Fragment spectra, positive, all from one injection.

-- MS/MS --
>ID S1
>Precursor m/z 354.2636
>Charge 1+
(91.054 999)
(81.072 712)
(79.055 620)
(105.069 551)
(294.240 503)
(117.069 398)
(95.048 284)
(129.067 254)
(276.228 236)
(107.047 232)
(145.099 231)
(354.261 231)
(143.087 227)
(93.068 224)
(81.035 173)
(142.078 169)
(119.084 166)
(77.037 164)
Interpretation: The ion is C20H36NO4+. Retention time: 3.4 min.
Assigned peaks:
  77.037 C6H5+
  79.055 C6H7+
  81.035 C5H5O+
  81.072 C6H9+
  91.054 C7H7+
  93.068 C7H9+
  95.048 C6H7O+
  105.069 C8H9+
  117.069 C9H9+
  119.084 C9H11+
  143.087 C11H11+
  354.261 C20H36NO4+ (precursor)

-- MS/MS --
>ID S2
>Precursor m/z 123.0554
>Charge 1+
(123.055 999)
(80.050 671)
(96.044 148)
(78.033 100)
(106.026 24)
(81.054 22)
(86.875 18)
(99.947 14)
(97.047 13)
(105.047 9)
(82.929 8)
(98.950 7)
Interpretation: Nicotinamide, NC(=O)c1cccnc1; C6H6N2O, [M+H]+. No standard was run. Retention time: 3.5 min.
Candidates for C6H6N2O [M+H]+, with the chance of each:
  Nicotinamide, NC(=O)c1cccnc1: 90%
  not listed: 10%
Assigned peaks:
  78.033 C5H4N+ loss of CH3NO
  80.050 C5H6N+ loss of HNCO
  96.044 C5H6NO+ loss of HCN
  123.055 C6H7N2O+ (precursor)

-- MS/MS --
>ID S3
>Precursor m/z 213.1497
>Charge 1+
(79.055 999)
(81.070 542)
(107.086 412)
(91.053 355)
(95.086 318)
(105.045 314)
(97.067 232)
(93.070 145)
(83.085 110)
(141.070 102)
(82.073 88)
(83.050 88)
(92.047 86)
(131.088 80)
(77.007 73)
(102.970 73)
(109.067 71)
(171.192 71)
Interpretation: The ion is C12H21O3+. Retention time: 3.3 min.
Assigned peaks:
  79.055 C6H7+
  81.070 C6H9+
  83.050 C5H7O+
  83.085 C6H11+
  91.053 C7H7+
  93.070 C7H9+
  95.086 C7H11+
  107.086 C8H11+

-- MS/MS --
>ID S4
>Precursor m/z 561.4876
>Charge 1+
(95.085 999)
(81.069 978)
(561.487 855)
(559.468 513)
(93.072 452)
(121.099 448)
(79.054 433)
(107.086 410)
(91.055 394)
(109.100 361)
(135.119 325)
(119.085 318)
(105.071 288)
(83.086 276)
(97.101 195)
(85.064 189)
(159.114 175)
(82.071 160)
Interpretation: Tentative composition C36H65O4+. Another ion of the same compound would help confirm this. Retention time: 3.7 min.
Assigned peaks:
  79.054 C6H7+
  81.069 C6H9+
  83.086 C6H11+
  85.064 C5H9O+
  91.055 C7H7+
  95.085 C7H11+
  97.101 C7H13+
  105.071 C8H9+
  107.086 C8H11+
  109.100 C8H13+
  119.085 C9H11+
  561.487 C36H65O4+ (precursor)

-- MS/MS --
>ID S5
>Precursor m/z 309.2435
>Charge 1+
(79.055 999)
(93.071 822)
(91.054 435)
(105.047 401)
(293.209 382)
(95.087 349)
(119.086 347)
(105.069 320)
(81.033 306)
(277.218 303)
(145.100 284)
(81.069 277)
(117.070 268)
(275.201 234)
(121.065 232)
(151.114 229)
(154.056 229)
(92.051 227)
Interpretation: The ion is C19H33O3+. Retention time: 3.6 min.
Assigned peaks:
  79.055 C6H7+
  81.033 C5H5O+
  81.069 C6H9+
  91.054 C7H7+
  93.071 C7H9+
  95.087 C7H11+
  105.069 C8H9+
  117.070 C9H9+
  119.086 C9H11+
  121.065 C8H9O+
  145.100 C11H13+
  275.201 C18H27O2+ loss of CH6O
  277.218 C18H29O2+ loss of CH4O
  293.209 C18H29O3+ loss of CH4

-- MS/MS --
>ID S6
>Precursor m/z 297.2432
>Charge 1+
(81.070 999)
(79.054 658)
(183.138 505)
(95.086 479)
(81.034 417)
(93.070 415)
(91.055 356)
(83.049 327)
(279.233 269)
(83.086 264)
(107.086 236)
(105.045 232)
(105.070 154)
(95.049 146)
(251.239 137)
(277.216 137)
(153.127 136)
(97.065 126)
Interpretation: The ion is C18H33O3+. Retention time: 3.7 min.
Assigned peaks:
  79.054 C6H7+
  81.034 C5H5O+
  81.070 C6H9+
  83.049 C5H7O+
  83.086 C6H11+
  91.055 C7H7+
  93.070 C7H9+
  95.049 C6H7O+
  95.086 C7H11+
  97.065 C6H9O+
  105.070 C8H9+
  107.086 C8H11+
  153.127 C10H17O+
  183.138 C11H19O2+
  251.239 C17H31O+ loss of CH2O2
  279.233 C18H31O2+ loss of H2O

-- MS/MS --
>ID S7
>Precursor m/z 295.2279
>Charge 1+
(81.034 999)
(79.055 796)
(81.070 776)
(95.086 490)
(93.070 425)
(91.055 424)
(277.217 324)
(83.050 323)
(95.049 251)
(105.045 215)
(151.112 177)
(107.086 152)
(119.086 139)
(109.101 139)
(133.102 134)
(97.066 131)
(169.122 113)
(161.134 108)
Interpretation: Tentative composition C18H31O3+. Retention time: 3.7 min.
Assigned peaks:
  79.055 C6H7+
  81.034 C5H5O+
  81.070 C6H9+
  83.050 C5H7O+
  91.055 C7H7+
  93.070 C7H9+
  95.049 C6H7O+
  95.086 C7H11+
  97.066 C6H9O+
  107.086 C8H11+
  109.101 C8H13+
  119.086 C9H11+
  133.102 C10H13+
  151.112 C10H15O+
  161.134 C12H17+
  169.122 C10H17O2+
  277.217 C18H29O2+ loss of H2O

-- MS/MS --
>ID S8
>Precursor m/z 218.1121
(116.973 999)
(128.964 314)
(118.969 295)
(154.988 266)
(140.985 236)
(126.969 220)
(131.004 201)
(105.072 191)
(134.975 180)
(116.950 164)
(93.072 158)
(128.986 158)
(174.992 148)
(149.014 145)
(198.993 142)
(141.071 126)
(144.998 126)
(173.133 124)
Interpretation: No annotation. Retention time: 3.7 min.

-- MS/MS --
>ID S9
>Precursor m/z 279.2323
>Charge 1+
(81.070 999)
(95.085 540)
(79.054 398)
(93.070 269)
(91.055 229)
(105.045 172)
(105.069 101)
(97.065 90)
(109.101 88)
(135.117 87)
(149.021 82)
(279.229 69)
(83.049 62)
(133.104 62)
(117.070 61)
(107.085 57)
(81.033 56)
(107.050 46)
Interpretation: The ion is C18H31O2+. Retention time: 3.5 min.
Assigned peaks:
  79.054 C6H7+
  81.033 C5H5O+
  81.070 C6H9+
  83.049 C5H7O+
  91.055 C7H7+
  93.070 C7H9+
  95.085 C7H11+
  97.065 C6H9O+
  105.069 C8H9+
  107.085 C8H11+
  109.101 C8H13+
  117.070 C9H9+
  135.117 C10H15+
  279.229 C18H31O2+ (precursor)

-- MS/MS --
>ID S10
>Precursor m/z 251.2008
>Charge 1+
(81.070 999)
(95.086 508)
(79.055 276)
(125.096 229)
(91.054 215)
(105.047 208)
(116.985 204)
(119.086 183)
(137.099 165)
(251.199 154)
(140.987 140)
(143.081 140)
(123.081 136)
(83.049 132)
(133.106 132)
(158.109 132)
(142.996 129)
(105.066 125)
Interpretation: The ion is C16H27O2+. Retention time: 3.4 min.
Assigned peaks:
  79.055 C6H7+
  81.070 C6H9+
  83.049 C5H7O+
  91.054 C7H7+
  95.086 C7H11+
  119.086 C9H11+
  123.081 C8H11O+
  125.096 C8H13O+
  251.199 C16H27O2+ (precursor)

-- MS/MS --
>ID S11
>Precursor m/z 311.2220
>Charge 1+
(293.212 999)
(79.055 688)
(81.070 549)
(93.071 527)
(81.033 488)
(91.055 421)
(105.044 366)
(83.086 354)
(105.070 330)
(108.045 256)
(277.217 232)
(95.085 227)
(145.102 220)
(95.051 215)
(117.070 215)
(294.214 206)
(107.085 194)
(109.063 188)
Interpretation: The ion is C18H31O4+. Retention time: 3.6 min.
Assigned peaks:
  79.055 C6H7+
  81.033 C5H5O+
  81.070 C6H9+
  83.086 C6H11+
  91.055 C7H7+
  93.071 C7H9+
  95.051 C6H7O+
  95.085 C7H11+
  105.070 C8H9+
  107.085 C8H11+
  117.070 C9H9+
  145.102 C11H13+
  293.212 C18H29O3+ loss of H2O

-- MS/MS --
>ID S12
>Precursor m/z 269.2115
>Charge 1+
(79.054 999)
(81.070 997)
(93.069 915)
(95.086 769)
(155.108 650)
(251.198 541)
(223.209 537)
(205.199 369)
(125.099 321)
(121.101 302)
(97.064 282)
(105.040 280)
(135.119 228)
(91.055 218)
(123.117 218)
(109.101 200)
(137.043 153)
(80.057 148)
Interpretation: The ion is C16H29O3+. Retention time: 3.5 min.
Assigned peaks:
  79.054 C6H7+
  81.070 C6H9+
  91.055 C7H7+
  93.069 C7H9+
  95.086 C7H11+
  97.064 C6H9O+
  109.101 C8H13+
  121.101 C9H13+
  123.117 C9H15+
  135.119 C10H15+
  155.108 C9H15O2+

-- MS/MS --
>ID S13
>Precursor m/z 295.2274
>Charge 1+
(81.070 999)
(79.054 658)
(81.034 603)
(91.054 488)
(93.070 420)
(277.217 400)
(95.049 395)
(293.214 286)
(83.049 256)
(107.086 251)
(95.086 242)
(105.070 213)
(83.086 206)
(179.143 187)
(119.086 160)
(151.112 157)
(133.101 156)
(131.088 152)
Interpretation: Tentative composition C18H31O3+. Retention time: 3.8 min.
Assigned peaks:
  79.054 C6H7+
  81.034 C5H5O+
  81.070 C6H9+
  83.049 C5H7O+
  83.086 C6H11+
  91.054 C7H7+
  93.070 C7H9+
  95.049 C6H7O+
  95.086 C7H11+
  105.070 C8H9+
  107.086 C8H11+
  119.086 C9H11+
  133.101 C10H13+
  151.112 C10H15O+
  179.143 C12H19O+
  277.217 C18H29O2+ loss of H2O

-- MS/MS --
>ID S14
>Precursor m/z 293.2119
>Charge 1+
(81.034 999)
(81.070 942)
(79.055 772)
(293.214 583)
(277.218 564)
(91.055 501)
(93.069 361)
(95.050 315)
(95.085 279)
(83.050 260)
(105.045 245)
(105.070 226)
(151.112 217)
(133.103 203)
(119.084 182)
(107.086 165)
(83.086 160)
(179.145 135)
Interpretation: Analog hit: FA 18:3;O | [M+H-H2O]+ | delta +15.9949 | +O. Ion formula C18H29O3+. Treat the relationship as a lead only. Retention time: 3.7 min.
Assigned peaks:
  79.055 C6H7+
  81.034 C5H5O+
  81.070 C6H9+
  83.050 C5H7O+
  83.086 C6H11+
  91.055 C7H7+
  93.069 C7H9+
  95.050 C6H7O+
  95.085 C7H11+
  105.070 C8H9+
  107.086 C8H11+
  119.084 C9H11+
  151.112 C10H15O+
  179.145 C12H19O+
  293.214 C18H29O3+ (precursor)

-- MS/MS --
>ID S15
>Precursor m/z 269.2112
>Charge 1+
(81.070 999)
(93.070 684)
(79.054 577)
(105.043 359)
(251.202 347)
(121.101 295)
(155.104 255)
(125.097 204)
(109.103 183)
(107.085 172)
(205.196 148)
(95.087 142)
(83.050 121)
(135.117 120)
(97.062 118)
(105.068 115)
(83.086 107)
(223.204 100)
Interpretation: The ion is C16H29O3+. Retention time: 3.5 min.
Assigned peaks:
  79.054 C6H7+
  81.070 C6H9+
  83.050 C5H7O+
  83.086 C6H11+
  93.070 C7H9+
  95.087 C7H11+
  107.085 C8H11+
  121.101 C9H13+
  125.097 C8H13O+
  135.117 C10H15+
  205.196 C15H25+ loss of CH2O2 + H2O
  223.204 C15H27O+ loss of CH2O2
  251.202 C16H27O2+ loss of H2O

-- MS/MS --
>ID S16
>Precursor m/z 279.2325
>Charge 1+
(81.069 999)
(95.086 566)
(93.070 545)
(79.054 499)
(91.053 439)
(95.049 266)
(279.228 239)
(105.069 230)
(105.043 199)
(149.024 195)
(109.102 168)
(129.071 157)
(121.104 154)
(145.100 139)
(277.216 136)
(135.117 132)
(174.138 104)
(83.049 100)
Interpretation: The ion is C18H31O2+. Retention time: 3.8 min.
Assigned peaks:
  79.054 C6H7+
  81.069 C6H9+
  83.049 C5H7O+
  91.053 C7H7+
  93.070 C7H9+
  95.049 C6H7O+
  95.086 C7H11+
  105.069 C8H9+
  109.102 C8H13+
  129.071 C10H9+
  135.117 C10H15+
  145.100 C11H13+

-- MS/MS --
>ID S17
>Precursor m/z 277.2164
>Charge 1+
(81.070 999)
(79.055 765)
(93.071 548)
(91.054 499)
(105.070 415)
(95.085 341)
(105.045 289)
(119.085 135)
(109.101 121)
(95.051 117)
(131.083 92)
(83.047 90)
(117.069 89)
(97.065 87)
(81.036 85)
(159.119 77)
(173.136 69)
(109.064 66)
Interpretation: The ion is C18H29O2+. Retention time: 3.4 min.
Assigned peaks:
  79.055 C6H7+
  81.070 C6H9+
  91.054 C7H7+
  93.071 C7H9+
  95.051 C6H7O+
  95.085 C7H11+
  97.065 C6H9O+
  105.070 C8H9+
  109.064 C7H9O+
  109.101 C8H13+
  117.069 C9H9+
  119.085 C9H11+

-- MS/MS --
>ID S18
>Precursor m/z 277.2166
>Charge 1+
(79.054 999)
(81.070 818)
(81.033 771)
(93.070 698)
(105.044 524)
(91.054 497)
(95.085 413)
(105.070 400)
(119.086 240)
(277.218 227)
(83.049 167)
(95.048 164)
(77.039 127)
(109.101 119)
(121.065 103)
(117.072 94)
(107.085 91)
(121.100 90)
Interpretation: The ion is C18H29O2+. Retention time: 3.7 min.
Assigned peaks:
  77.039 C6H5+
  79.054 C6H7+
  81.033 C5H5O+
  81.070 C6H9+
  83.049 C5H7O+
  91.054 C7H7+
  93.070 C7H9+
  95.048 C6H7O+
  95.085 C7H11+
  105.070 C8H9+
  107.085 C8H11+
  109.101 C8H13+
  117.072 C9H9+
  119.086 C9H11+
  121.065 C8H9O+
  121.100 C9H13+
  277.218 C18H29O2+ (precursor)

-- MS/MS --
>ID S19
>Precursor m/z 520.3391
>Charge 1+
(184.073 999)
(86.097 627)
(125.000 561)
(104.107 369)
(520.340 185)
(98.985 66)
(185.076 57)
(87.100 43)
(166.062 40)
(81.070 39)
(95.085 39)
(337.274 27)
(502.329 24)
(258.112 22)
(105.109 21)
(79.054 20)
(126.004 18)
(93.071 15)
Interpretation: lysophosphatidylcholine; LPC 18:2; C26H50NO7P; [M+H]+. Retention time: 3.4 min.
Assigned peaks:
  86.097 C5H12N+
  98.985 H4O4P+
  104.107 C5H14NO+
  125.000 C2H6O4P+
  166.062 C5H13NO3P+
  184.073 C5H15NO4P+
  520.340 C26H51NO7P+ (precursor)

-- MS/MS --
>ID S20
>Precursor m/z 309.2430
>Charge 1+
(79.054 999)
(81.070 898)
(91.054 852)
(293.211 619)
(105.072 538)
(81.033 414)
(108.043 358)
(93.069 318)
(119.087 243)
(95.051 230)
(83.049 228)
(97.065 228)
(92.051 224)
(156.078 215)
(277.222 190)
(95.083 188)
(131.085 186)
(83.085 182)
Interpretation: The ion is C19H33O3+. Class: Fatty Acyls. Retention time: 3.6 min.
Assigned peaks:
  79.054 C6H7+
  81.033 C5H5O+
  81.070 C6H9+
  83.049 C5H7O+
  83.085 C6H11+
  91.054 C7H7+
  93.069 C7H9+
  97.065 C6H9O+
  131.085 C10H11+
  293.211 C18H29O3+ loss of CH4

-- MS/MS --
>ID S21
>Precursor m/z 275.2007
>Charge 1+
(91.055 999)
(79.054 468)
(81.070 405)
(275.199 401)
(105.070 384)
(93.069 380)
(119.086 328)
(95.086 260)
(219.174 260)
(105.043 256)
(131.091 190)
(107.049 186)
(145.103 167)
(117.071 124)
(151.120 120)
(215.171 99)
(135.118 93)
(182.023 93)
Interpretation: The ion is C18H27O2+. Retention time: 3.4 min.
Assigned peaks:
  79.054 C6H7+
  81.070 C6H9+
  91.055 C7H7+
  93.069 C7H9+
  95.086 C7H11+
  105.070 C8H9+
  107.049 C7H7O+
  117.071 C9H9+
  119.086 C9H11+
  135.118 C10H15+
  219.174 C15H23O+ loss of C3H4O
  275.199 C18H27O2+ (precursor)

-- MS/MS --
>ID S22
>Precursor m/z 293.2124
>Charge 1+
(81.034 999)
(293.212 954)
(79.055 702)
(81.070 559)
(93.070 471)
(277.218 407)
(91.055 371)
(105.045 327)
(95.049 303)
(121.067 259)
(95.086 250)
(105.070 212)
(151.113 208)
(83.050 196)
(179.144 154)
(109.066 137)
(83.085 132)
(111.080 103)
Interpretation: The ion is C18H29O3+. Retention time: 3.7 min.
Assigned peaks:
  79.055 C6H7+
  81.034 C5H5O+
  81.070 C6H9+
  83.050 C5H7O+
  83.085 C6H11+
  91.055 C7H7+
  93.070 C7H9+
  95.049 C6H7O+
  95.086 C7H11+
  105.070 C8H9+
  109.066 C7H9O+
  111.080 C7H11O+
  151.113 C10H15O+
  179.144 C12H19O+
  293.212 C18H29O3+ (precursor)

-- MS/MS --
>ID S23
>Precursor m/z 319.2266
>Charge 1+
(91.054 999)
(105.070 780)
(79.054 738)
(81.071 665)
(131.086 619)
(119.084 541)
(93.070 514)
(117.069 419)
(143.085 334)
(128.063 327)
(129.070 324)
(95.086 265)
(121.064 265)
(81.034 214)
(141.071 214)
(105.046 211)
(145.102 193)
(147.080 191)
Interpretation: The ion is C20H31O3+. Retention time: 3.4 min.
Assigned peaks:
  79.054 C6H7+
  81.034 C5H5O+
  81.071 C6H9+
  91.054 C7H7+
  93.070 C7H9+
  95.086 C7H11+
  105.070 C8H9+
  117.069 C9H9+
  119.084 C9H11+
  121.064 C8H9O+
  129.070 C10H9+
  131.086 C10H11+
  141.071 C11H9+
  143.085 C11H11+
  145.102 C11H13+
  147.080 C10H11O+

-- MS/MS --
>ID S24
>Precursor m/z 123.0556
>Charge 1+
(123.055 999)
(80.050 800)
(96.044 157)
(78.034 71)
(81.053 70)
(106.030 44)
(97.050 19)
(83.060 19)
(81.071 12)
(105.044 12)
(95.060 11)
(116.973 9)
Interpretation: Nicotinamide, NC(=O)c1cccnc1; C6H6N2O, [M+H]+. No standard was run. Retention time: 3.5 min.
Candidates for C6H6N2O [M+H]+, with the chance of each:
  Nicotinamide, NC(=O)c1cccnc1: 90%
  not listed: 10%
Assigned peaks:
  78.034 C5H4N+ loss of CH3NO
  80.050 C5H6N+ loss of HNCO
  96.044 C5H6NO+ loss of HCN
  106.030 C6H4NO+ loss of NH3
  123.055 C6H7N2O+ (precursor)

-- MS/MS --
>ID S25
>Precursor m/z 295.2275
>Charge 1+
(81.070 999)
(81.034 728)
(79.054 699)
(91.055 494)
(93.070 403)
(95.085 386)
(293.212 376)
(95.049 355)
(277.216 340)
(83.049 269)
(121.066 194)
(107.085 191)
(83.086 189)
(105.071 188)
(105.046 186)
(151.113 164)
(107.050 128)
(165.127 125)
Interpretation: Tentative composition C18H31O3+. Retention time: 3.8 min.
Assigned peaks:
  79.054 C6H7+
  81.034 C5H5O+
  81.070 C6H9+
  83.049 C5H7O+
  83.086 C6H11+
  91.055 C7H7+
  93.070 C7H9+
  95.049 C6H7O+
  95.085 C7H11+
  105.071 C8H9+
  107.050 C7H7O+
  107.085 C8H11+
  121.066 C8H9O+
  151.113 C10H15O+
  165.127 C11H17O+
  277.216 C18H29O2+ loss of H2O

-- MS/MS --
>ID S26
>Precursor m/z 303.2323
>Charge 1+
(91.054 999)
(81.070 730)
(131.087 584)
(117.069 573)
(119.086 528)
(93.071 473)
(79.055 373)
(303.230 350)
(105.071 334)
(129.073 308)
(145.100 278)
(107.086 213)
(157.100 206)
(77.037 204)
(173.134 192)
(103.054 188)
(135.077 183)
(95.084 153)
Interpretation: The ion is C20H31O2+. Retention time: 3.6 min.
Assigned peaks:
  77.037 C6H5+
  79.055 C6H7+
  81.070 C6H9+
  91.054 C7H7+
  93.071 C7H9+
  103.054 C8H7+
  105.071 C8H9+
  107.086 C8H11+
  117.069 C9H9+
  119.086 C9H11+
  131.087 C10H11+
  145.100 C11H13+
  157.100 C12H13+
  173.134 C13H17+
  303.230 C20H31O2+ (precursor)

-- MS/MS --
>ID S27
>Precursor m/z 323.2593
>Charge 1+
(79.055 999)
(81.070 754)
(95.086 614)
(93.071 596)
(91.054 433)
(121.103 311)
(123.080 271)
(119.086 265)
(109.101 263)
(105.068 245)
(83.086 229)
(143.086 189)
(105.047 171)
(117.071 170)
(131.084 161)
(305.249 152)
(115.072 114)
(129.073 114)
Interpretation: The ion is C20H35O3+. Retention time: 3.5 min.
Assigned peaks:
  79.055 C6H7+
  81.070 C6H9+
  83.086 C6H11+
  91.054 C7H7+
  93.071 C7H9+
  95.086 C7H11+
  109.101 C8H13+
  117.071 C9H9+
  119.086 C9H11+
  121.103 C9H13+
  123.080 C8H11O+
  131.084 C10H11+
  143.086 C11H11+
  305.249 C20H33O2+ loss of H2O

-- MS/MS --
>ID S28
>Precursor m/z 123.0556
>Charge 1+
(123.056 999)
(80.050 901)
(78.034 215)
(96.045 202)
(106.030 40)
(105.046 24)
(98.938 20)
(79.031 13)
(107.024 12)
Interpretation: Nicotinamide, NC(=O)c1cccnc1; C6H6N2O, [M+H]+. No standard was run. Retention time: 3.5 min.
Candidates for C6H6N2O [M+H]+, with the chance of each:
  Nicotinamide, NC(=O)c1cccnc1: 90%
  not listed: 10%
Assigned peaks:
  78.034 C5H4N+ loss of CH3NO
  80.050 C5H6N+ loss of HNCO
  96.045 C5H6NO+ loss of HCN
  106.030 C6H4NO+ loss of NH3
  123.056 C6H7N2O+ (precursor)

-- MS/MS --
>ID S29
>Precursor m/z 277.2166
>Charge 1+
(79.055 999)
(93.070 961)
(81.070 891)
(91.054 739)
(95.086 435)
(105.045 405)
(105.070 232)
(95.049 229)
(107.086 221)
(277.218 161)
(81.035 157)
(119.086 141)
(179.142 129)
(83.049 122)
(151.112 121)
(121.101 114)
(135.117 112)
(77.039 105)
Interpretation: The ion is C18H29O2+. Retention time: 3.6 min.
Assigned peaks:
  77.039 C6H5+
  79.055 C6H7+
  81.035 C5H5O+
  81.070 C6H9+
  83.049 C5H7O+
  91.054 C7H7+
  93.070 C7H9+
  95.049 C6H7O+
  95.086 C7H11+
  105.070 C8H9+
  107.086 C8H11+
  119.086 C9H11+
  121.101 C9H13+
  135.117 C10H15+
  151.112 C10H15O+
  179.142 C12H19O+ loss of C6H10O
  277.218 C18H29O2+ (precursor)

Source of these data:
Organism: Mus musculus
Mass spectrometer: maXis
Sample: health: chronic Trypanosoma cruzi infection (Chagas disease); material: heart tissue
Title: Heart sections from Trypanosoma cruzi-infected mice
